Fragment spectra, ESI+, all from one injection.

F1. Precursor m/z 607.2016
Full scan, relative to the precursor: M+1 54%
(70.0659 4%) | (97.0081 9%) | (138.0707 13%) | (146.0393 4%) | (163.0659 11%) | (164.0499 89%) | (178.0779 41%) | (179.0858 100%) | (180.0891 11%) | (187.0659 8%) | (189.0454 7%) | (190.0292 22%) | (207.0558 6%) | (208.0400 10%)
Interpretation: Unknown. Observed at 496 s. Collision energy 55.

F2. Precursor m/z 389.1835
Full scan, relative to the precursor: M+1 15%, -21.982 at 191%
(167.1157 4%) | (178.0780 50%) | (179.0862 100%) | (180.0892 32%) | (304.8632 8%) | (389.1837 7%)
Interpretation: C22H26N2NaO3+; most likely C22H26N2O3 as [M+Na]+. No structure assigned. Likely class: Fluorenes. Another ion of the same compound would help confirm this. Observed at 491 s. Collision energy 55.
Assigned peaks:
  m/z 389.1837 C22H26N2NaO3+ precursor
  m/z 179.0862 C14H11+
  m/z 178.0780 C14H10+•
  m/z 167.1157 C7H16N2NaO+

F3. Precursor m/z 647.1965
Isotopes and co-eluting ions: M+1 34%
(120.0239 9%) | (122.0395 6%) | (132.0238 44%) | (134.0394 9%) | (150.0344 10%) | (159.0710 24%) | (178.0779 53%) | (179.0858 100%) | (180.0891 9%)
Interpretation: No confident match or formula. Observed at 500 s. Collision energy 55.

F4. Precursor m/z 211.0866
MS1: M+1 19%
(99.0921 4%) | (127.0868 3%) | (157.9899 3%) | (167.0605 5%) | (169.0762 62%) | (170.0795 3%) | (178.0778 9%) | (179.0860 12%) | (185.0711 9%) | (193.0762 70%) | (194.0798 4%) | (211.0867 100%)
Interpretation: 1-acetyl beta carboline, CC(=O)c1nccc2c1[nH]c1ccccc12; C13H10N2O, [M+H]+. No standard was run. Observed at 485 s. Collision energy 55.
Assigned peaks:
  m/z 211.0867 C13H11N2O+ precursor
  m/z 193.0762 C13H9N2+ (loss of H2O)
  m/z 185.0711 C11H9N2O+ (loss of C2H2)
  m/z 169.0762 C11H9N2+ (loss of C2H2O)
  m/z 167.0605 C11H7N2+ (loss of C2H4O)
Ranked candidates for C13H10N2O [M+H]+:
  1-acetyl beta carboline, CC(=O)c1nccc2c1[nH]c1ccccc12 (0.90)
  something else (0.10)

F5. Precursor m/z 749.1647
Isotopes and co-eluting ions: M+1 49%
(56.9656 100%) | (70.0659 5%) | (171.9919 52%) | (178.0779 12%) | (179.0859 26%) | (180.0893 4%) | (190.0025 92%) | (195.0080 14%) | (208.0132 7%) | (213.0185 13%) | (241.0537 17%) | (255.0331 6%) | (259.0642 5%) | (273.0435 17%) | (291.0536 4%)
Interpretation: Unknown. Observed at 483 s. Collision energy 55.

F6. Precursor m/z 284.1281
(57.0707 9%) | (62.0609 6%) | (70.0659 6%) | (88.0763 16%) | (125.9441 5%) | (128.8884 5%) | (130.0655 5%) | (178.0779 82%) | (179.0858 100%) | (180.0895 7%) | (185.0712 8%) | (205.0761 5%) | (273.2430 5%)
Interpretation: The ion is C17H18NO3+. Observed at 477 s. Collision energy 55.
Assigned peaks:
  m/z 179.0858 C14H11+ (loss of C3H7NO3)
  m/z 178.0779 C14H10+•
  m/z 57.0707 C4H9+

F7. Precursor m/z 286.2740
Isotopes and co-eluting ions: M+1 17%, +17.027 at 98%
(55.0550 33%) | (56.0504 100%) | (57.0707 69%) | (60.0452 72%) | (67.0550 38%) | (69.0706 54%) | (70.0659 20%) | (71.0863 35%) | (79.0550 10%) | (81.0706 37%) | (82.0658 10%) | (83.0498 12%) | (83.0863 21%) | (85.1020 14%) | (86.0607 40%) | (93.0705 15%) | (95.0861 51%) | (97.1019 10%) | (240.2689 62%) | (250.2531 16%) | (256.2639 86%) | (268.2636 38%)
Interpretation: The ion is C17H36NO2+. Observed at 491 s. Collision energy 55.
Assigned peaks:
  m/z 256.2639 C16H34NO+ (loss of CH2O)
  m/z 240.2689 C16H34N+ (loss of CH2O2)
  m/z 97.1019 C7H13+ (loss of C10H23NO2)
  m/z 95.0861 C7H11+ (loss of C10H25NO2)
  m/z 93.0705 C7H9+ (loss of C10H27NO2)
  m/z 86.0607 C4H8NO+
  m/z 85.1020 C6H13+
  m/z 83.0863 C6H11+
  m/z 83.0498 C5H7O+
  m/z 82.0658 C5H8N+
  m/z 81.0706 C6H9+
  m/z 79.0550 C6H7+
  m/z 71.0863 C5H11+
  m/z 70.0659 C4H8N+
  m/z 69.0706 C5H9+
  m/z 67.0550 C5H7+
  m/z 60.0452 C2H6NO+
  m/z 57.0707 C4H9+
  m/z 56.0504 C3H6N+
  m/z 55.0550 C4H7+

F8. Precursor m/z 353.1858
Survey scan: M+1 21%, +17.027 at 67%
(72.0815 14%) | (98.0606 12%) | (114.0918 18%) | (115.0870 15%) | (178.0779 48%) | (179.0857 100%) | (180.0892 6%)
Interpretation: C21H25N2O3+; most likely C21H24N2O3 as [M+H]+. No structure assigned. Observed at 499 s. Collision energy 55.
Assigned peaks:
  m/z 179.0857 C14H11+ (loss of C7H14N2O3)
  m/z 178.0779 C14H10+•
  m/z 115.0870 C5H11N2O+
  m/z 114.0918 C6H12NO+
  m/z 98.0606 C5H8NO+
  m/z 72.0815 C4H10N+
Ranked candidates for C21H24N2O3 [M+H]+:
  CC(=O)NCCCCNC(=O)OCC1c2ccccc2-c2ccccc21 (in silico) (0.22)
  something else (0.78)

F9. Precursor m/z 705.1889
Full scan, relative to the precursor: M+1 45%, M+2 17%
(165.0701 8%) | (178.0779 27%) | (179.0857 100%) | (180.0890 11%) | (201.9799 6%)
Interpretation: Unassigned. Observed at 490 s. Collision energy 55.

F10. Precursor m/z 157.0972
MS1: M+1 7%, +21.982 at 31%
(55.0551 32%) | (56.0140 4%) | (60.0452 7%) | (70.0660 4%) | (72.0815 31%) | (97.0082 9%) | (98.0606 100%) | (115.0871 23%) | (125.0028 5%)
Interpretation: The ion is C7H13N2O2+. Observed at 492 s. Collision energy 55.
Assigned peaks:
  m/z 115.0871 C5H11N2O+ (loss of C2H2O)
  m/z 98.0606 C5H8NO+ (loss of C2H5NO)
  m/z 72.0815 C4H10N+ (loss of C3H3NO2)
  m/z 70.0660 C4H8N+ (loss of C3H5NO2)
  m/z 60.0452 C2H6NO+ (loss of C5H7NO)
  m/z 56.0140 C2H2NO+ (loss of C5H11NO)
  m/z 55.0551 C4H7+ (loss of C3H6N2O2)

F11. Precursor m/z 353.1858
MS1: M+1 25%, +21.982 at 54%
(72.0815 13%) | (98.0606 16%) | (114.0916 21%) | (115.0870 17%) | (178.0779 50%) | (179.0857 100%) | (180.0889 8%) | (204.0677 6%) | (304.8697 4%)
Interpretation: C21H25N2O3+; most likely C21H24N2O3 as [M+H]+. No structure assigned. Observed at 489 s. Collision energy 55.
Assigned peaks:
  m/z 179.0857 C14H11+ (loss of C7H14N2O3)
  m/z 178.0779 C14H10+•
  m/z 115.0870 C5H11N2O+
  m/z 114.0916 C6H12NO+
  m/z 98.0606 C5H8NO+
  m/z 72.0815 C4H10N+
Ranked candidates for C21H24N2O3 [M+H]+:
  CC(=O)NCCCCNC(=O)OCC1c2ccccc2-c2ccccc21 (in silico) (0.22)
  something else (0.78)

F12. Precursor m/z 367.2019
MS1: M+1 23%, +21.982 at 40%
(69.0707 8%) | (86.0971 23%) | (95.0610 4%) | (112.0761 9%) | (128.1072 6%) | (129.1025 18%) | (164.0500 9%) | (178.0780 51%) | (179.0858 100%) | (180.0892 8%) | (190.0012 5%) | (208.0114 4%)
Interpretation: C22H27N2O3+; most likely C22H26N2O3 as [M+H]+. No structure assigned. Observed at 490 s. Collision energy 55.
Assigned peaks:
  m/z 179.0858 C14H11+ (loss of C8H16N2O3)
  m/z 178.0780 C14H10+•
  m/z 129.1025 C6H13N2O+
  m/z 128.1072 C7H14NO+
  m/z 112.0761 C6H10NO+
  m/z 95.0610 C5H7N2+
  m/z 86.0971 C5H12N+
  m/z 69.0707 C5H9+
Ranked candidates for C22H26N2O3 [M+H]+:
  CC(=O)NCCCCCNC(=O)OCC1c2ccccc2-c2ccccc21 (in silico) (0.22)
  something else (0.78)

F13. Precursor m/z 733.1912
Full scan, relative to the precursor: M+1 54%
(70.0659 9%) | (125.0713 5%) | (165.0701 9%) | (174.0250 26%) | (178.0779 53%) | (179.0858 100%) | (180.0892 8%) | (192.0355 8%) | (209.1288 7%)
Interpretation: No confident match or formula. Observed at 475 s. Collision energy 55.

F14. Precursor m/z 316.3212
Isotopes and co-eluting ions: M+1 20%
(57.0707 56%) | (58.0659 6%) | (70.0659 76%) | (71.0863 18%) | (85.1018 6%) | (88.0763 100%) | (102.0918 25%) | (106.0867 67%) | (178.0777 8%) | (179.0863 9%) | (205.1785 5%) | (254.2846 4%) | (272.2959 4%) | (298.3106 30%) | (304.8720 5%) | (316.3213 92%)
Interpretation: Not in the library, but it fragments like Lauryldiethanolamine (CCCCCCCCCCCCN(CCO)CCO) offset by +42.0470 = +C3H6. That gives C19H41NO2 ([M+H]+). Likely change: C3H6 more (longer chain). Observed at 485 s. Collision energy 55.
Assigned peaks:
  m/z 316.3213 C19H42NO2+ precursor
  m/z 272.2959 C17H38NO+ (loss of C2H4O)
  m/z 254.2846 C17H36N+ (loss of C2H6O2)
  m/z 106.0867 C4H12NO2+
  m/z 102.0918 C5H12NO+
  m/z 88.0763 C4H10NO+
  m/z 85.1018 C6H13+
  m/z 71.0863 C5H11+
  m/z 70.0659 C4H8N+
  m/z 58.0659 C3H8N+
  m/z 57.0707 C4H9+

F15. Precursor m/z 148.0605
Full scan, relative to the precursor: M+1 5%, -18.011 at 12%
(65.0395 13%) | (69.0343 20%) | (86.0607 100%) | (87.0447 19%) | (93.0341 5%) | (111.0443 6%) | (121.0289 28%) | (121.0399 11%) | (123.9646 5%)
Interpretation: C5H10NO4+; most likely C5H9NO4 as [M+H]+. No structure assigned. Observed at 484 s. Collision energy 55.
Assigned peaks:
  m/z 87.0447 C4H7O2+ (loss of CH3NO2)
  m/z 86.0607 C4H8NO+ (loss of CH2O3)
  m/z 69.0343 C4H5O+ (loss of CH5NO3)

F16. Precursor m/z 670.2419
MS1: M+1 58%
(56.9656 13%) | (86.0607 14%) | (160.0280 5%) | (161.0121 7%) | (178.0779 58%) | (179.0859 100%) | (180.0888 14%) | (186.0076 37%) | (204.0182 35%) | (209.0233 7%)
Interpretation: Not annotated. Observed at 488 s. Collision energy 55.

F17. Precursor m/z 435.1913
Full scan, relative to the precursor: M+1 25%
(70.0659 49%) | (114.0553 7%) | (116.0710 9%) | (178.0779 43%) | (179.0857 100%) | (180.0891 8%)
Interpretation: The ion is C25H27N2O5+. Likely class: Fluorenes. Observed at 505 s. Collision energy 55.
Assigned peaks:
  m/z 179.0857 C14H11+
  m/z 178.0779 C14H10+•
  m/z 116.0710 C5H10NO2+
  m/z 114.0553 C5H8NO2+
  m/z 70.0659 C4H8N+

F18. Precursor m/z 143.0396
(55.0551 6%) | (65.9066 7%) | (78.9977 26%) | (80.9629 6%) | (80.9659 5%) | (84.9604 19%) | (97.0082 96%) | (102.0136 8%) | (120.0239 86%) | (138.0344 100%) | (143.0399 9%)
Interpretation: No confident match or formula. Observed at 478 s. Collision energy 55.

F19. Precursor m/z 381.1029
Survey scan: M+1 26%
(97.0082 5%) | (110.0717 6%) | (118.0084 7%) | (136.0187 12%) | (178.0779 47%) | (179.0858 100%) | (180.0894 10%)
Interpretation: Not annotated. Observed at 479 s. Collision energy 55.

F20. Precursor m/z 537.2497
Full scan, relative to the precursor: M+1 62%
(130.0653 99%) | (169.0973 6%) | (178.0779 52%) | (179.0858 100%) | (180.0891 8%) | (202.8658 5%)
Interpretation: No confident match or formula. Observed at 505 s. Collision energy 55.

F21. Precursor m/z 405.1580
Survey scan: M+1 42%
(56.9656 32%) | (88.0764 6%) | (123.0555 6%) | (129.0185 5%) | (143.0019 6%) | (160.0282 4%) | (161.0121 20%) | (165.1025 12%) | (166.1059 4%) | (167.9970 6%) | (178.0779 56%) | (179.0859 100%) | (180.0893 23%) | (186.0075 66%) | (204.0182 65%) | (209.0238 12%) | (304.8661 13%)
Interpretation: C22H26KN2O3+; most likely C22H26N2O3 as [M+K]+. No structure assigned. Likely class: Fluorenes. Another ion of the same compound would help confirm this. Observed at 493 s. Collision energy 55.
Assigned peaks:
  m/z 179.0859 C14H11+
  m/z 178.0779 C14H10+•
  m/z 165.1025 C9H13N2O+
  m/z 161.0121 C6H6KN2O+
  m/z 143.0019 C6H4KN2+
  m/z 123.0555 C6H7N2O+
  m/z 88.0764 C4H10NO+

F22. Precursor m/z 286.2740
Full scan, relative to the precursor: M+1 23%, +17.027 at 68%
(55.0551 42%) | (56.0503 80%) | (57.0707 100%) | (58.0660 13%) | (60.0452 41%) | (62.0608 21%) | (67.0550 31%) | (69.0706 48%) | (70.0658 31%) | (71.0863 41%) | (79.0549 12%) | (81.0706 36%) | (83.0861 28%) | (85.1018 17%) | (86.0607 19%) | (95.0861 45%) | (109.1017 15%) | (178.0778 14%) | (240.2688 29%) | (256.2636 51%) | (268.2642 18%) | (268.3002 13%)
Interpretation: The ion is C17H36NO2+. Observed at 503 s. Collision energy 55.
Assigned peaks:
  m/z 268.2642 C17H34NO+ (loss of H2O)
  m/z 240.2688 C16H34N+ (loss of CH2O2)
  m/z 109.1017 C8H13+ (loss of C9H23NO2)
  m/z 95.0861 C7H11+ (loss of C10H25NO2)
  m/z 86.0607 C4H8NO+
  m/z 85.1018 C6H13+
  m/z 83.0861 C6H11+
  m/z 81.0706 C6H9+
  m/z 79.0549 C6H7+
  m/z 71.0863 C5H11+
  m/z 70.0658 C4H8N+
  m/z 69.0706 C5H9+
  m/z 67.0550 C5H7+
  m/z 62.0608 C2H8NO+
  m/z 60.0452 C2H6NO+
  m/z 58.0660 C3H8N+
  m/z 57.0707 C4H9+
  m/z 56.0503 C3H6N+
  m/z 55.0551 C4H7+

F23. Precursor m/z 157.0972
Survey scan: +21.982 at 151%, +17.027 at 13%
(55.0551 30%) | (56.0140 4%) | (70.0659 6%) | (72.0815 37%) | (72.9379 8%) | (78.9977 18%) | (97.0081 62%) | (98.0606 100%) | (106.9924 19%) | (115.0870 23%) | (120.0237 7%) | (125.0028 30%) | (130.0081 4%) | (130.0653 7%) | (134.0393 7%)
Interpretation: The ion is C7H13N2O2+. Observed at 503 s. Collision energy 55.
Assigned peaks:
  m/z 115.0870 C5H11N2O+ (loss of C2H2O)
  m/z 98.0606 C5H8NO+ (loss of C2H5NO)
  m/z 72.0815 C4H10N+ (loss of C3H3NO2)
  m/z 70.0659 C4H8N+ (loss of C3H5NO2)
  m/z 56.0140 C2H2NO+ (loss of C5H11NO)
  m/z 55.0551 C4H7+ (loss of C3H6N2O2)

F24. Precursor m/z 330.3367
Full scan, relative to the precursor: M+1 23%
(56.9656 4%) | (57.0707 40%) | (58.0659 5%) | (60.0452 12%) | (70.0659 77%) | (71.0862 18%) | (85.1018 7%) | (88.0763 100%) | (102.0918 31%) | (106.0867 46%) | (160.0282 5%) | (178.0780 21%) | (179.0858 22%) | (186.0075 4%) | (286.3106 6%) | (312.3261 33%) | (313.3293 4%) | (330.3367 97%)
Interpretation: Level 3: related to the [M+H]+ ion of Lauryldiethanolamine, CCCCCCCCCCCCN(CCO)CCO, with +C4H8 (+56.0626 Da). Ion C20H44NO2+, neutral C20H43NO2. Most simply C4H8 more (longer chain), position undetermined. The link is tentative. Observed at 489 s. Collision energy 55.
Assigned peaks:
  m/z 330.3367 C20H44NO2+ precursor
  m/z 106.0867 C4H12NO2+
  m/z 102.0918 C5H12NO+
  m/z 88.0763 C4H10NO+
  m/z 85.1018 C6H13+
  m/z 71.0862 C5H11+
  m/z 70.0659 C4H8N+
  m/z 60.0452 C2H6NO+
  m/z 58.0659 C3H8N+
  m/z 57.0707 C4H9+

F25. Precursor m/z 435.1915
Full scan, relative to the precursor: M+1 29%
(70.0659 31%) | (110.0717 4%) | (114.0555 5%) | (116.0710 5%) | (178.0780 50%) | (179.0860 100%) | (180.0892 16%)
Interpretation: The ion is C25H27N2O5+. Observed at 484 s. Collision energy 55.
Assigned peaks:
  m/z 179.0860 C14H11+
  m/z 178.0780 C14H10+•
  m/z 116.0710 C5H10NO2+
  m/z 114.0555 C5H8NO2+
  m/z 70.0659 C4H8N+

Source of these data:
Sample origin: Bacteroides fragilis
Mass spectrometer: Thermo Q-Exactive HF
Study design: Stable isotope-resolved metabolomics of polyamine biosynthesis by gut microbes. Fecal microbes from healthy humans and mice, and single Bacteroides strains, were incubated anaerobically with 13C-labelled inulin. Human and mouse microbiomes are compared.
Treatment: 13C-labelled inulin tracer
Method: Fmoc-derivatization-LC-HRMS
Time: 24 h
Strain: ATCC 25285
Material: microbial cells
Project: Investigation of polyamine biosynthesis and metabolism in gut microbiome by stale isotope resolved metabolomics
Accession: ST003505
